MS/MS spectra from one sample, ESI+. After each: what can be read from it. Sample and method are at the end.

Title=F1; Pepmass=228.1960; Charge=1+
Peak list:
picco 81.070 int. 42 C6H9+, picco 83.086 int. 36 C6H11+, picco 93.070 int. 14 C7H9+, picco 95.086 int. 100 C7H11+, picco 97.065 int. 9 C6H9O+,
picco 97.101 int. 27 C7H13+, picco 107.086 int. 9 C8H11+, picco 109.101 int. 65 C8H13+, picco 111.080 int. 11 C7H11O+, picco 119.086 int. 21 C9H11+,
picco 123.117 int. 9 C9H15+, picco 133.101 int. 25 C10H13+ loss of C3H13NO2, picco 147.117 int. 14 C11H15+ loss of C2H11NO2, picco 151.148 int. 12 C11H19+ loss of C2H7NO2, picco 175.148 int. 74 C13H19+ loss of 2 H2O + NH3,
picco 193.159 int. 29 C13H21O+ loss of H2O + NH3, picco 211.169 int. 9 C13H23O2+ loss of NH3, picco 228.196 int. 12 C13H26NO2+ precursor
ID: Ion formula C13H26NO2+; adduct and structure open. Eluted at 495 s.

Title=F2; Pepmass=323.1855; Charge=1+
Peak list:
picco 81.070 int. 10 C6H9+, picco 105.070 int. 13 C8H9+, picco 107.086 int. 11 C8H11+, picco 119.086 int. 13 C9H11+, picco 123.081 int. 11 C8H11O+,
picco 131.086 int. 10 C10H11+, picco 133.101 int. 11 C10H13+, picco 145.101 int. 13 C11H13+, picco 157.102 int. 11 C12H13+, picco 189.091 int. 9 C12H13O2+,
picco 227.143 int. 14 C16H19O+ loss of C2H8O4, picco 231.138 int. 11 C15H19O2+ loss of C3H8O3, picco 245.154 int. 53 C16H21O2+ loss of C2H6O3, picco 255.138 int. 29 C17H19O2+ loss of CH8O3, picco 273.149 int. 100 C17H21O3+ loss of CH6O2,
picco 287.164 int. 10 C18H23O3+ loss of 2 H2O, picco 305.175 int. 21 C18H25O4+ loss of H2O, picco 323.185 int. 12 C18H27O5+ precursor
ID: C18H27O5+; most likely C18H26O5 as [M+H]+. No structure assigned. Eluted at 494 s.

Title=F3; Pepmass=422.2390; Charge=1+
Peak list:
picco 83.049 int. 8 C5H7O+, picco 97.065 int. 3, picco 101.060 int. 7 C5H9O2+, picco 111.044 int. 40 C6H7O2+, picco 115.075 int. 7 C6H11O2+,
picco 129.055 int. 14 C6H9O3+, picco 143.070 int. 11 C7H11O3+, picco 148.112 int. 3, picco 161.081 int. 5 C7H13O4+, picco 169.086 int. 9 C9H13O3+,
picco 187.097 int. 13 C9H15O4+, picco 201.112 int. 100 C10H17O4+, picco 227.128 int. 4, picco 245.139 int. 41 C12H21O5+, picco 387.202 int. 18 C19H31O8+ loss of H2O + NH3
ID: C19H36NO9+; most likely C19H32O9 as [M+NH4]+. No structure assigned. Eluted at 499 s.

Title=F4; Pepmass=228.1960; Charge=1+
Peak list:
picco 81.070 int. 40 C6H9+, picco 83.086 int. 34 C6H11+, picco 93.070 int. 13 C7H9+, picco 95.086 int. 100 C7H11+, picco 97.065 int. 9 C6H9O+,
picco 97.101 int. 26 C7H13+, picco 107.086 int. 9 C8H11+, picco 109.101 int. 64 C8H13+, picco 111.081 int. 12 C7H11O+, picco 119.086 int. 21 C9H11+,
picco 133.101 int. 23 C10H13+ loss of C3H13NO2, picco 137.096 int. 9, picco 147.117 int. 14 C11H15+ loss of C2H11NO2, picco 149.133 int. 9 C11H17+ loss of C2H9NO2, picco 151.148 int. 11 C11H19+ loss of C2H7NO2,
picco 175.148 int. 76 C13H19+ loss of 2 H2O + NH3, picco 193.159 int. 30 C13H21O+ loss of H2O + NH3, picco 228.197 int. 13 C13H26NO2+ precursor
ID: Ion formula C13H26NO2+; adduct and structure open. Eluted at 489 s.

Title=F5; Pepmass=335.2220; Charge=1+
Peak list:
picco 81.070 int. 21 C6H9+, picco 95.086 int. 28 C7H11+, picco 119.086 int. 22 C9H11+, picco 145.101 int. 18 C11H13+, picco 159.117 int. 24 C12H15+,
picco 167.071 int. 18 C9H11O3+, picco 171.117 int. 26 C13H15+, picco 173.133 int. 39 C13H17+, picco 199.148 int. 20 C15H19+, picco 205.122 int. 32 C13H17O2+,
picco 217.123 int. 27 C14H17O2+, picco 219.138 int. 32 C14H19O2+, picco 243.138 int. 45, picco 281.190 int. 19 C20H25O+ loss of 3 H2O, picco 299.200 int. 48 C20H27O2+ loss of 2 H2O,
picco 305.211 int. 51 C19H29O3+ loss of CH2O, picco 317.211 int. 100 C20H29O3+ loss of H2O, picco 335.221 int. 54 C20H31O4+ precursor
ID: C20H31O4+; most likely C20H30O4 as [M+H]+. No structure assigned. Eluted at 492 s.

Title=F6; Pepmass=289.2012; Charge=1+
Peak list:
picco 81.070 int. 12 C6H9+, picco 85.101 int. 18 C6H13+, picco 95.086 int. 14 C7H11+, picco 101.060 int. 11 C5H9O2+, picco 111.044 int. 7 C6H7O2+,
picco 113.096 int. 21 C7H13O+, picco 119.086 int. 8 C9H11+, picco 129.055 int. 18 C6H9O3+, picco 137.060 int. 12 C8H9O2+, picco 141.091 int. 8 C8H13O2+,
picco 175.148 int. 7 C13H19+, picco 177.128 int. 9 C12H17O+, picco 179.143 int. 7 C12H19O+, picco 193.159 int. 31 C13H21O+ loss of C2H8O4, picco 203.143 int. 7 C14H19O+ loss of CH10O4,
picco 221.154 int. 100 C14H21O2+ loss of CH8O3, picco 239.164 int. 9 C14H23O3+ loss of CH6O2, picco 253.180 int. 15 C15H25O3+ loss of 2 H2O
ID: C15H29O5+; most likely C15H28O5 as [M+H]+. No structure assigned. Eluted at 492 s.

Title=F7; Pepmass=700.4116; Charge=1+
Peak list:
picco 81.070 int. 4 C6H9+, picco 87.044 int. 5 C4H7O2+, picco 89.060 int. 29 C4H9O2+, picco 99.044 int. 100 C5H7O2+, picco 99.080 int. 4 C6H11O+,
picco 133.086 int. 17 C6H13O3+, picco 143.070 int. 6 C7H11O3+, picco 177.112 int. 5 C8H17O4+, picco 231.123 int. 3, picco 401.218 int. 7,
picco 435.260 int. 3
ID: C32H62NO15+; most likely C32H58O15 as [M+NH4]+. No structure assigned. Class: Carboxylic acids and derivatives. Eluted at 512 s.

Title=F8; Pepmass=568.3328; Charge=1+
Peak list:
picco 81.070 int. 5 C6H9+, picco 87.044 int. 4, picco 89.060 int. 24 C4H9O2+, picco 99.044 int. 100 C5H7O2+, picco 99.081 int. 5 C6H11O+,
picco 133.086 int. 20 C6H13O3+, picco 143.070 int. 4, picco 177.112 int. 3, picco 313.165 int. 10, picco 391.233 int. 3
ID: C26H50NO12+; most likely C26H46O12 as [M+NH4]+. No structure assigned. Eluted at 511 s.

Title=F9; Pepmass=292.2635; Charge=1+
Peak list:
picco 113.133 int. 1 C8H17+, picco 135.081 int. 7 C9H11O+, picco 180.138 int. 14 C11H18NO+, picco 191.144 int. 1 C13H19O+, picco 233.190 int. 5 C16H25O+ loss of C3H9N,
picco 247.206 int. 5 C17H27O+ loss of C2H7N, picco 292.263 int. 100 C19H34NO+ precursor
ID: C19H34NO+; most likely C19H33NO as [M+H]+. No structure assigned. Class: Benzene and substituted derivatives. Eluted at 514 s.

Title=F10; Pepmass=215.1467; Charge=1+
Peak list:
picco 77.006 int. 6 C2H5OS+, picco 81.070 int. 6 C6H9+, picco 83.086 int. 7 C6H11+, picco 91.021 int. 3 C3H7OS+, picco 93.070 int. 1 C7H9+,
picco 95.086 int. 13 C7H11+, picco 97.101 int. 4 C7H13+, picco 105.037 int. 2 C4H9OS+, picco 107.086 int. 1 C8H11+, picco 109.101 int. 16 C8H13+,
picco 111.117 int. 1 C8H15+, picco 119.053 int. 1 C5H11OS+ loss of C7H12, picco 121.101 int. 1 C9H13+ loss of C3H10OS, picco 123.117 int. 3 C9H15+ loss of C3H8OS, picco 165.164 int. 5 C12H21+ loss of H2OS,
picco 169.101 int. 1, picco 173.097 int. 1, picco 215.147 int. 100 C12H23OS+ precursor
ID: C12H23OS+; most likely C12H22OS as [M+H]+. No structure assigned. Eluted at 500 s.

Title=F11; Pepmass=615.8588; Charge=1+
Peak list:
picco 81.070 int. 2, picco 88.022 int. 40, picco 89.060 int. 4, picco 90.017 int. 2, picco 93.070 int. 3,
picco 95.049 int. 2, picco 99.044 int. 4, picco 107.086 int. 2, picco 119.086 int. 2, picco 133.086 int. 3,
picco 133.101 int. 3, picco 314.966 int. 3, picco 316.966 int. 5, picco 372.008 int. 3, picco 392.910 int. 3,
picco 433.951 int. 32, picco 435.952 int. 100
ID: Unknown. Eluted at 496 s.

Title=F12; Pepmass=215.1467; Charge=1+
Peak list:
picco 77.006 int. 7 C2H5OS+, picco 81.070 int. 7 C6H9+, picco 83.086 int. 7 C6H11+, picco 91.021 int. 3 C3H7OS+, picco 94.065 int. 2,
picco 95.086 int. 14 C7H11+, picco 97.101 int. 4 C7H13+, picco 103.075 int. 1, picco 105.037 int. 2 C4H9OS+, picco 105.070 int. 1 C8H9+,
picco 107.086 int. 2 C8H11+, picco 109.101 int. 16 C8H13+, picco 111.117 int. 1 C8H15+, picco 123.081 int. 2 C8H11O+ loss of C4H12S, picco 123.117 int. 4 C9H15+ loss of C3H8OS,
picco 165.164 int. 4 C12H21+ loss of H2OS, picco 173.097 int. 1, picco 215.147 int. 100 C12H23OS+ precursor
ID: C12H23OS+; most likely C12H22OS as [M+H]+. No structure assigned. Eluted at 506 s.

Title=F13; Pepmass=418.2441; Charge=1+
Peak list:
picco 81.070 int. 5 C6H9+, picco 83.049 int. 8 C5H7O+, picco 93.070 int. 5 C7H9+, picco 99.044 int. 6 C5H7O2+, picco 101.060 int. 21 C5H9O2+,
picco 107.086 int. 6 C8H11+, picco 109.065 int. 5 C7H9O+, picco 111.044 int. 49 C6H7O2+, picco 119.085 int. 5 C9H11+, picco 129.055 int. 58 C6H9O3+,
picco 135.081 int. 6 C9H11O+, picco 147.065 int. 30 C6H11O4+, picco 183.102 int. 26 C10H15O3+, picco 192.138 int. 5 C12H18NO+, picco 201.112 int. 100 C10H17O4+,
picco 255.159 int. 4 C14H23O4+, picco 329.159 int. 12 C16H25O7+ loss of C4H11NO, picco 401.219 int. 25
ID: Ion formula C20H36NO8+; adduct and structure open. Eluted at 491 s.

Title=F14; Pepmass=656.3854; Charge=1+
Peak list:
picco 81.070 int. 4 C6H9+, picco 87.044 int. 4 C4H7O2+, picco 89.060 int. 27 C4H9O2+, picco 99.044 int. 100 C5H7O2+, picco 99.080 int. 6 C6H11O+,
picco 133.086 int. 13 C6H13O3+, picco 143.070 int. 3, picco 177.112 int. 6 C8H17O4+, picco 303.181 int. 3, picco 347.207 int. 5 C17H31O7+,
picco 445.243 int. 4
ID: C30H58NO14+; most likely C30H54O14 as [M+NH4]+. No structure assigned. Eluted at 504 s.

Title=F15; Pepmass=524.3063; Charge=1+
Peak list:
picco 81.070 int. 6 C6H9+, picco 87.044 int. 5 C4H7O2+, picco 89.060 int. 25 C4H9O2+, picco 99.044 int. 100 C5H7O2+, picco 99.080 int. 5 C6H11O+,
picco 133.086 int. 33 C6H13O3+, picco 151.097 int. 2, picco 231.159 int. 3, picco 303.181 int. 14 C15H27O6+, picco 357.191 int. 11
ID: C24H46NO11+; most likely C24H42O11 as [M+NH4]+. No structure assigned. Class: Organooxygen compounds. Eluted at 504 s.

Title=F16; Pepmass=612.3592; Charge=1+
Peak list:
picco 81.070 int. 5 C6H9+, picco 87.044 int. 4 C4H7O2+, picco 89.060 int. 23 C4H9O2+, picco 99.044 int. 100 C5H7O2+, picco 99.080 int. 5 C6H11O+,
picco 133.086 int. 29 C6H13O3+, picco 143.070 int. 3, picco 231.159 int. 3, picco 303.181 int. 10 C15H27O6+, picco 445.244 int. 5
ID: C28H54NO13+; most likely C28H50O13 as [M+NH4]+. No structure assigned. Eluted at 502 s.

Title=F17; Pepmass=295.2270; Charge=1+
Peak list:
picco 79.054 int. 27 C6H7+, picco 81.070 int. 23 C6H9+, picco 91.054 int. 19 C7H7+, picco 93.070 int. 26 C7H9+, picco 95.086 int. 19 C7H11+,
picco 97.101 int. 17 C7H13+, picco 105.070 int. 33 C8H9+, picco 107.086 int. 80 C8H11+, picco 109.065 int. 34 C7H9O+, picco 109.101 int. 18 C8H13+,
picco 121.101 int. 29 C9H13+, picco 125.096 int. 23 C8H13O+, picco 131.086 int. 63 C10H11+, picco 149.096 int. 60 C10H13O+, picco 167.107 int. 19 C10H15O2+,
picco 189.112 int. 16, picco 277.216 int. 49 C18H29O2+ loss of H2O, picco 295.226 int. 100 C18H31O3+ precursor
ID: Ion formula C18H31O3+; adduct and structure open. Eluted at 500 s.

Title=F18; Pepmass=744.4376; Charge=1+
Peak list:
picco 81.070 int. 4, picco 87.044 int. 4 C4H7O2+, picco 89.060 int. 27 C4H9O2+, picco 99.044 int. 100 C5H7O2+, picco 99.080 int. 5 C6H11O+,
picco 133.086 int. 20 C6H13O3+, picco 143.070 int. 5 C7H11O3+, picco 177.112 int. 3, picco 231.123 int. 2, picco 391.233 int. 3,
picco 489.270 int. 3
ID: C34H66NO16+; most likely C34H62O16 as [M+NH4]+. No structure assigned. Eluted at 508 s.

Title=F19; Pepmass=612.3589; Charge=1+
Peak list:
picco 81.070 int. 4 C6H9+, picco 87.044 int. 4, picco 89.060 int. 19 C4H9O2+, picco 99.044 int. 100 C5H7O2+, picco 99.081 int. 4 C6H11O+,
picco 133.086 int. 12 C6H13O3+, picco 143.070 int. 3, picco 143.107 int. 2, picco 177.112 int. 3, picco 313.165 int. 5 C16H25O6+
ID: C28H54NO13+; most likely C28H50O13 as [M+NH4]+. No structure assigned. Eluted at 515 s.

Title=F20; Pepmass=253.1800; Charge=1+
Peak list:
picco 85.065 int. 26 C5H9O+, picco 95.086 int. 15 C7H11+, picco 105.070 int. 13 C8H9+, picco 107.086 int. 16 C8H11+, picco 119.086 int. 20 C9H11+,
picco 123.081 int. 17 C8H11O+, picco 133.101 int. 16 C10H13+, picco 147.117 int. 14 C11H15+, picco 151.076 int. 24 C9H11O2+, picco 159.117 int. 24 C12H15+ loss of C3H10O3,
picco 173.133 int. 16 C13H17+ loss of C2H8O3, picco 177.128 int. 30 C12H17O+ loss of C3H8O2, picco 179.143 int. 16 C12H19O+ loss of C3H6O2, picco 193.159 int. 26 C13H21O+ loss of C2H4O2, picco 199.148 int. 12 C15H19+ loss of 3 H2O,
picco 217.159 int. 12 C15H21O+ loss of 2 H2O, picco 221.154 int. 100 C14H21O2+ loss of CH4O, picco 253.179 int. 16 C15H25O3+ precursor
ID: Ion formula C15H25O3+; adduct and structure open. Eluted at 489 s.

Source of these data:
Source given for the study: environmental samples
Acquired on: Q Exactive
Study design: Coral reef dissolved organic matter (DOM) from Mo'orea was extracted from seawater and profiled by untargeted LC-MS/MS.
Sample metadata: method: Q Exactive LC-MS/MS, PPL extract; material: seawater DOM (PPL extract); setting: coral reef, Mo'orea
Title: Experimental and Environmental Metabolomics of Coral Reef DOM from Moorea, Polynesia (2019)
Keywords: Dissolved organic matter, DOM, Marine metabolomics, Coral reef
